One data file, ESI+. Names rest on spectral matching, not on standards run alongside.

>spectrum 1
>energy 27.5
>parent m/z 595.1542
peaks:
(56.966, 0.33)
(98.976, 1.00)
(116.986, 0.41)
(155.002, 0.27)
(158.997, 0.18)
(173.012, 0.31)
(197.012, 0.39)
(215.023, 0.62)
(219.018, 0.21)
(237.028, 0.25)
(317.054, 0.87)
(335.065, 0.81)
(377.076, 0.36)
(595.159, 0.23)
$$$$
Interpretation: Not annotated.

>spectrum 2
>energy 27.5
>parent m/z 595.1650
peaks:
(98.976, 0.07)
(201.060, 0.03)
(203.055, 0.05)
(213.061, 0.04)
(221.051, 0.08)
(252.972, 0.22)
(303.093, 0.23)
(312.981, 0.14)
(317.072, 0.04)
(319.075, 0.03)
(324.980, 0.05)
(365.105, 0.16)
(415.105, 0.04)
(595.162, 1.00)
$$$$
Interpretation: Unknown.

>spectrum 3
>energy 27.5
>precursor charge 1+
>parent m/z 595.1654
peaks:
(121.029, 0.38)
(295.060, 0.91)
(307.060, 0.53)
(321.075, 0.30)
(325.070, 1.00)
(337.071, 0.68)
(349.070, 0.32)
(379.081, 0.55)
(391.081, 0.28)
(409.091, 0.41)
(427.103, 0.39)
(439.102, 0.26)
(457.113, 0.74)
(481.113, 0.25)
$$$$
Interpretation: [M+H]+, C27H30O15, O=c1cc(-c2ccc(O)cc2)oc2c(C3OC(CO)C(O)C(O)C3O)c(O)c(C3OC(CO)C(O)C(O)C3O)c(O)c12, Vicenin 2 [level 2] Ambiguous: 5,7-dihydroxy-3-(4-hydroxyphenyl)-6,8-bis[3,4,5-trihydroxy-6-(hydroxymethyl)oxan-2-yl]chromen-4-one (O=c1c(-c2ccc(O)cc2)coc2c(C3OC(CO)C(O)C(O)C3O)c(O)c(C3OC(CO)C(O)C(O)C3O)c(O)c12) fits too.
Peaks: m/z 121.029 C7H5O2+ | m/z 295.060 C17H11O5+ | m/z 307.060 C18H11O5+ | m/z 337.071 C19H13O6+ | m/z 427.103 C22H19O9+ | m/z 457.113 C23H21O10+ | m/z 481.113 C25H21O10+

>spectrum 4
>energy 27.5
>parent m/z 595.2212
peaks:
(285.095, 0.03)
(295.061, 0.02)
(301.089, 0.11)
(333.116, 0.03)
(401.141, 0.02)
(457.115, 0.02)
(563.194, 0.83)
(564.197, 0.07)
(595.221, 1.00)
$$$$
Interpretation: No confident match or formula.

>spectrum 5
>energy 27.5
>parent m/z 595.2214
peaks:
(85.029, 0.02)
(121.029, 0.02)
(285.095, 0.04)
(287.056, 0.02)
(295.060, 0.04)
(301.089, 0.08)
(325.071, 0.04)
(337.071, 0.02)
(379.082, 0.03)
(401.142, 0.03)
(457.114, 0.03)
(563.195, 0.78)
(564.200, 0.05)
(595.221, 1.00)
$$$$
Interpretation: No confident match or formula.

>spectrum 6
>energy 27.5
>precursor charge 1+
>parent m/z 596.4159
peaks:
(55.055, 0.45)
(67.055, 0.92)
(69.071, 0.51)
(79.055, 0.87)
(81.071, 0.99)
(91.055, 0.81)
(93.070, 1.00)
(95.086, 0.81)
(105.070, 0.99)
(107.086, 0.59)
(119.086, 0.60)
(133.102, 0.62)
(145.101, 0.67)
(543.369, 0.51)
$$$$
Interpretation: C33H58NO8+; most likely C33H54O8 as [M+NH4]+. No structure assigned.
Peaks: m/z 55.055 C4H7+ | m/z 67.055 C5H7+ | m/z 69.071 C5H9+ | m/z 79.055 C6H7+ | m/z 81.071 C6H9+ | m/z 91.055 C7H7+ | m/z 93.070 C7H9+ | m/z 95.086 C7H11+ | m/z 105.070 C8H9+ | m/z 107.086 C8H11+ | m/z 119.086 C9H11+ | m/z 133.102 C10H13+ | m/z 145.101 C11H13+ | m/z 543.369 C33H51O6+ (2 H2O + NH3 lost)

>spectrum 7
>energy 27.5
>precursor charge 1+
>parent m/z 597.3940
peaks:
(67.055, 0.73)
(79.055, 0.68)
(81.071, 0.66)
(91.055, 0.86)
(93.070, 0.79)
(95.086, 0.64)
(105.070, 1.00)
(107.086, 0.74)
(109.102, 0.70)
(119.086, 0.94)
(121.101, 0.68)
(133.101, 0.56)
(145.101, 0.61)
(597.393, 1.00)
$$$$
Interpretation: The ion is C40H53O4+.
Peaks: m/z 67.055 C5H7+ | m/z 79.055 C6H7+ | m/z 81.071 C6H9+ | m/z 91.055 C7H7+ | m/z 93.070 C7H9+ | m/z 95.086 C7H11+ | m/z 105.070 C8H9+ | m/z 107.086 C8H11+ | m/z 109.102 C8H13+ | m/z 119.086 C9H11+ | m/z 121.101 C9H13+ | m/z 133.101 C10H13+ | m/z 145.101 C11H13+ | m/z 597.393 precursor

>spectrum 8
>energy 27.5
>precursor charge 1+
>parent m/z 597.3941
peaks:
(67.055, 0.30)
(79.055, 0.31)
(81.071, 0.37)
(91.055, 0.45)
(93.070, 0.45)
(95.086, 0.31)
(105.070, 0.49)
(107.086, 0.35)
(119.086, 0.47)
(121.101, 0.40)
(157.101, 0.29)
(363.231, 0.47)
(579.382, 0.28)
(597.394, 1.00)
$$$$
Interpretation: The ion is C40H53O4+.
Peaks: m/z 67.055 C5H7+ | m/z 79.055 C6H7+ | m/z 81.071 C6H9+ | m/z 91.055 C7H7+ | m/z 93.070 C7H9+ | m/z 95.086 C7H11+ | m/z 105.070 C8H9+ | m/z 107.086 C8H11+ | m/z 119.086 C9H11+ | m/z 121.101 C9H13+ | m/z 157.101 C12H13+ | m/z 597.394 precursor

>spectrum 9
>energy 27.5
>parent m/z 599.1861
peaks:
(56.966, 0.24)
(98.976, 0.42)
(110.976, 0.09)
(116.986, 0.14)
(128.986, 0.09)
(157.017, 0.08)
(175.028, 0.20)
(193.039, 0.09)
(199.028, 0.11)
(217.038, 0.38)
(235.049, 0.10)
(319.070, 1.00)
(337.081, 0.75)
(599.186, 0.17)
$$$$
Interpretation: No annotation.

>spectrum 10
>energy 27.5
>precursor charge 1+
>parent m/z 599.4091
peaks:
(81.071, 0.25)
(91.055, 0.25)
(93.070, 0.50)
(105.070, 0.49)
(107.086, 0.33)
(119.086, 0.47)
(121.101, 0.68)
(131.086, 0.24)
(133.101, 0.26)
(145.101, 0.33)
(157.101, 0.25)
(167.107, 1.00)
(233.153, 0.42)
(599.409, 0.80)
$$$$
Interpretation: The ion is C40H55O4+.
Peaks: m/z 81.071 C6H9+ | m/z 91.055 C7H7+ | m/z 93.070 C7H9+ | m/z 105.070 C8H9+ | m/z 107.086 C8H11+ | m/z 119.086 C9H11+ | m/z 121.101 C9H13+ | m/z 131.086 C10H11+ | m/z 133.101 C10H13+ | m/z 145.101 C11H13+ | m/z 157.101 C12H13+ | m/z 167.107 C10H15O2+ | m/z 599.409 precursor

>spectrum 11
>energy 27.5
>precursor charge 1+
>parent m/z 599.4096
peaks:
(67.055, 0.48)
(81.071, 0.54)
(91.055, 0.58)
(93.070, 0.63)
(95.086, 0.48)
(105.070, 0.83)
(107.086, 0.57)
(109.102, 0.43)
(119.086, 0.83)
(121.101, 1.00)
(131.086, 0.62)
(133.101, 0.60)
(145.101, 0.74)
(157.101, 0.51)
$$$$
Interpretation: The ion is C40H55O4+. Class: Prenol lipids.
Peaks: m/z 67.055 C5H7+ | m/z 81.071 C6H9+ | m/z 91.055 C7H7+ | m/z 93.070 C7H9+ | m/z 95.086 C7H11+ | m/z 105.070 C8H9+ | m/z 107.086 C8H11+ | m/z 109.102 C8H13+ | m/z 119.086 C9H11+ | m/z 121.101 C9H13+ | m/z 131.086 C10H11+ | m/z 133.101 C10H13+ | m/z 145.101 C11H13+ | m/z 157.101 C12H13+

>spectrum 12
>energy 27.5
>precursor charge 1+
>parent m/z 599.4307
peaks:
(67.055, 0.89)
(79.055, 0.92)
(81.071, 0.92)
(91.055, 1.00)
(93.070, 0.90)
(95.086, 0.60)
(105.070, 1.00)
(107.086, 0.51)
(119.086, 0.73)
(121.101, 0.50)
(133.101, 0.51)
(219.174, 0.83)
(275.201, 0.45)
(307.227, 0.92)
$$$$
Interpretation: Level 4: C37H59O6+.
Peaks: m/z 67.055 C5H7+ | m/z 79.055 C6H7+ | m/z 81.071 C6H9+ | m/z 91.055 C7H7+ | m/z 93.070 C7H9+ | m/z 95.086 C7H11+ | m/z 105.070 C8H9+ | m/z 107.086 C8H11+ | m/z 119.086 C9H11+ | m/z 121.101 C9H13+ | m/z 133.101 C10H13+ | m/z 219.174 C15H23O+ | m/z 275.201 C18H27O2+ | m/z 307.227 C19H31O3+

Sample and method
Study organism: Lygodium japonicum
Acquired on: Q Exactive
Data set: Reference metabolome of Lygodium japonicum, several tissues, redundant spectra removed
